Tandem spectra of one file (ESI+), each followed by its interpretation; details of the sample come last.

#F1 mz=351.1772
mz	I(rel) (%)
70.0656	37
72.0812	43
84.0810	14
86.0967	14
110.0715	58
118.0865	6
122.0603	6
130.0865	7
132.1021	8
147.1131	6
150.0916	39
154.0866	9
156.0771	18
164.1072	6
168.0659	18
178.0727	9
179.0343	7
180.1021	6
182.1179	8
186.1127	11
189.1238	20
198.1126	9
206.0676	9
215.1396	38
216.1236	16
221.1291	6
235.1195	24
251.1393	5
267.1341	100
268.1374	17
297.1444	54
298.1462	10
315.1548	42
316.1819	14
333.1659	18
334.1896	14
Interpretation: Ion C14H27N2O8+, likely [M+H]+ of C14H26N2O8; structure open. tR 0.4 min.
Annotated peaks: m/z 70.0656 C4H8N+; m/z 72.0812 C4H10N+; m/z 84.0810 C5H10N+; m/z 86.0967 C5H12N+; m/z 118.0865 C5H12NO2+; m/z 122.0603 C7H8NO+; m/z 130.0865 C6H12NO2+; m/z 132.1021 C6H14NO2+; m/z 147.1131 C6H15N2O2+; m/z 150.0916 C9H12NO+; m/z 154.0866 C8H12NO2+; m/z 164.1072 C10H14NO+; m/z 168.0659 C8H10NO3+; m/z 179.0343 C9H7O4+; m/z 180.1021 C10H14NO2+; m/z 182.1179 C10H16NO2+; m/z 186.1127 C9H16NO3+; m/z 189.1238 C8H17N2O3+; m/z 198.1126 C10H16NO3+; m/z 215.1396 C10H19N2O3+; m/z 216.1236 C10H18NO4+; m/z 221.1291 C12H17N2O2+; m/z 235.1195 C10H19O6+; m/z 251.1393 C13H19N2O3+; m/z 267.1341 C13H19N2O4+ loss of CH8O4; m/z 297.1444 C14H21N2O5+ loss of 3 H2O; m/z 315.1548 C14H23N2O6+ loss of 2 H2O; m/z 333.1659 C14H25N2O7+ loss of H2O

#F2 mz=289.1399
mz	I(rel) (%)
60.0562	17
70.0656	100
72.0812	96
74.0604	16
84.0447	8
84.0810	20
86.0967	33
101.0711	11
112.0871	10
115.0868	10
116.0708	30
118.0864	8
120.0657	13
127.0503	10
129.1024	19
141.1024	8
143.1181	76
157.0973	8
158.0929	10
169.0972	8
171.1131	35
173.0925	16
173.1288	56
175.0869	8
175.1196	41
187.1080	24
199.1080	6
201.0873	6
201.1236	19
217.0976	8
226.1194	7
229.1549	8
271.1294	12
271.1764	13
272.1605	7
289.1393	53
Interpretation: Tentative composition C12H21N2O6+. Another ion of the same compound would help confirm this. tR 0.4 min.
Annotated peaks: m/z 70.0656 C4H8N+; m/z 72.0812 C4H10N+; m/z 74.0604 C3H8NO+; m/z 84.0447 C4H6NO+; m/z 84.0810 C5H10N+; m/z 86.0967 C5H12N+; m/z 101.0711 C4H9N2O+; m/z 115.0868 C5H11N2O+; m/z 116.0708 C5H10NO2+; m/z 118.0864 C5H12NO2+; m/z 127.0503 C5H7N2O2+; m/z 129.1024 C6H13N2O+; m/z 141.1024 C7H13N2O+; m/z 143.1181 C7H15N2O+; m/z 157.0973 C7H13N2O2+; m/z 169.0972 C8H13N2O2+; m/z 171.1131 C8H15N2O2+; m/z 173.0925 C7H13N2O3+; m/z 173.1288 C8H17N2O2+; m/z 175.0869 C10H11N2O+; m/z 187.1080 C8H15N2O3+; m/z 199.1080 C9H15N2O3+ loss of C3H6O3; m/z 201.0873 C8H13N2O4+ loss of C4H8O2; m/z 201.1236 C9H17N2O3+ loss of C3H4O3; m/z 217.0976 C12H13N2O2+ loss of H8O4; m/z 271.1294 C12H19N2O5+ loss of H2O; m/z 289.1393 precursor

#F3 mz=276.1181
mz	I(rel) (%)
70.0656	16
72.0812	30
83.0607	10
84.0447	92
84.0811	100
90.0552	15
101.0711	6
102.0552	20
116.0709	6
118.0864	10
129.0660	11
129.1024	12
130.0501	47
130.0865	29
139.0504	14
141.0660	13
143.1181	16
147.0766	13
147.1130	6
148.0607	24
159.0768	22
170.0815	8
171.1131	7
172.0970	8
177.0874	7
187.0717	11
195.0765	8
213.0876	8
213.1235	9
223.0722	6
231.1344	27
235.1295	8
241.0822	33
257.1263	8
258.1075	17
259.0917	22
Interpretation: Ion C10H18N3O6+, likely [M+H]+ of C10H17N3O6; structure open. Likely class: Carboxylic acids and derivatives. tR 0.3 min.
Annotated peaks: m/z 70.0656 C4H8N+; m/z 72.0812 C4H10N+; m/z 83.0607 C4H7N2+; m/z 84.0447 C4H6NO+; m/z 84.0811 C5H10N+; m/z 90.0552 C3H8NO2+; m/z 101.0711 C4H9N2O+; m/z 102.0552 C4H8NO2+; m/z 116.0709 C5H10NO2+; m/z 118.0864 C5H12NO2+; m/z 129.0660 C5H9N2O2+; m/z 129.1024 C6H13N2O+; m/z 130.0501 C5H8NO3+; m/z 130.0865 C6H12NO2+; m/z 139.0504 C6H7N2O2+; m/z 141.0660 C6H9N2O2+; m/z 143.1181 C7H15N2O+; m/z 147.0766 C5H11N2O3+; m/z 147.1130 C6H15N2O2+; m/z 148.0607 C5H10NO4+; m/z 159.0768 C6H11N2O3+; m/z 170.0815 C8H12NO3+; m/z 171.1131 C8H15N2O2+; m/z 172.0970 C8H14NO3+; m/z 177.0874 C6H13N2O4+ loss of C4H5NO2; m/z 187.0717 C7H11N2O4+ loss of C3H7NO2; m/z 195.0765 C9H11N2O3+ loss of CH7NO3; m/z 213.0876 C9H13N2O4+ loss of CH5NO2; m/z 223.0722 C10H11N2O4+ loss of 2 H2O + NH3; m/z 241.0822 C10H13N2O5+ loss of H2O + NH3; m/z 258.1075 C10H16N3O5+ loss of H2O; m/z 259.0917 C10H15N2O6+ loss of NH3
Ranked candidates for C10H17N3O6 [M+H]+: Gln-Glu, NC(=O)CCC(N)C(=O)NC(CCC(=O)O)C(=O)O 0.10; none of these 0.90

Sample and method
Species: Mus musculus
Acquired on: QExactive
Sample metadata: material: feces; strain: DBA/2J; time: 1 week
Dataset: Mouse Paroxetine administration
Repository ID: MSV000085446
